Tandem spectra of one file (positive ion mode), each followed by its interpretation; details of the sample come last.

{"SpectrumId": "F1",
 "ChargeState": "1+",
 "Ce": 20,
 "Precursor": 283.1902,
 "peakList": [[95.0488, 1000, "C6H7O+ loss of C10H20O3"], [95.0853, 426, "C7H11+ loss of C9H16O4"], [97.0645, 343, "C6H9O+ loss of C10H18O3"], [99.0438, 703, "C5H7O2+ loss of C11H20O2"], [109.0646, 315, "C7H9O+ loss of C9H18O3"], [109.1009, 459, "C8H13+ loss of C8H14O4"], [113.0594, 497, "C6H9O2+ loss of C10H18O2"], [121.1012, 379, "C9H13+ loss of C7H14O4"], [123.0801, 810, "C8H11O+ loss of C8H16O3"], [133.1008, 638, "C10H13+ loss of C6H14O4"], [135.0800, 365, "C9H11O+ loss of C7H16O3"], [149.0958, 326, "C10H13O+ loss of C6H14O3"], [247.1686, 633, "C16H23O2+ loss of 2 H2O"], [265.1797, 756, "C16H25O3+ loss of H2O"]]}
Call: Ion C16H27O4+, likely [M+H]+ of C16H26O4; structure open. Confidence 0.91. tR 11.7 min.

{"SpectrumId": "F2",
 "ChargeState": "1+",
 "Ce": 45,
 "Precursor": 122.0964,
 "peakList": [[41.0384, 54, "C3H5+ loss of C5H7N"], [42.0337, 121, "C2H4N+ loss of C6H8"], [53.0384, 132, "C4H5+ loss of C4H7N"], [56.9646, 177], [65.0384, 30, "C5H5+ loss of C3H7N"], [66.0462, 17], [77.0384, 27, "C6H5+ loss of C2H7N"], [79.0540, 501, "C6H7+ loss of C2H5N"], [81.0696, 129, "C6H9+ loss of C2H3N"], [94.0648, 15], [95.0489, 42], [106.0648, 84, "C7H8N+ loss of CH4"], [107.0726, 134, "C7H9N+•"], [122.0961, 1000, "C8H12N+ (precursor)"]]}
Call: Ion C8H12N+, likely [M+H]+ of C8H11N; structure open. Class: Pyridines and derivatives. Confidence 0.98. tR 11.7 min.
Chance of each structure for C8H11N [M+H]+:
- 2,4,6-Trimethylpyridine, Cc1cc(C)nc(C)c1, p=0.57
- 2,3,6-trimethylpyridine, Cc1ccc(C)c(C)n1, p=0.05
- something else, p=0.38

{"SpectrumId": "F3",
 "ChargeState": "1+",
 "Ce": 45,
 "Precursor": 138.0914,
 "peakList": [[43.0177, 43, "C2H3O+ loss of C6H9N"], [55.9342, 86], [79.0540, 151, "C6H7+ loss of C2H5NO"], [93.0695, 32], [94.0649, 47, "C6H8N+ loss of C2H4O"], [95.0489, 30], [95.0727, 61], [106.0648, 63, "C7H8N+ loss of CH4O"], [120.0805, 94, "C8H10N+ loss of H2O"], [121.0883, 1000, "C8H11N+•"], [138.0910, 196, "C8H12NO+ (precursor)"]]}
Call: Composition C8H12NO+; not identified further. Confidence 1.00. tR 11.8 min.
Chance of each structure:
- 2,4,6-Trimethylpyridine 1-oxide, Cc1cc(C)[n+]([O-])c(C)c1 as [M+H]+, p=0.17
- 1-hydroxy-2,3,6-trimethylpyridin-1-ium, Cc1ccc(C)[n+](O)c1C as [M]+, p=0.06
- something else, p=0.77

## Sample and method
Sample origin: Homo sapiens
MS platform: Thermo Orbitrap Fusion Lumos Tribrid
Health: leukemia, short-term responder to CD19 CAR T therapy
Material: CAR-T cells
Treatment: untreated control
Method: reversed-phase positive mode
Run details: outcome: Short term responders
Dataset: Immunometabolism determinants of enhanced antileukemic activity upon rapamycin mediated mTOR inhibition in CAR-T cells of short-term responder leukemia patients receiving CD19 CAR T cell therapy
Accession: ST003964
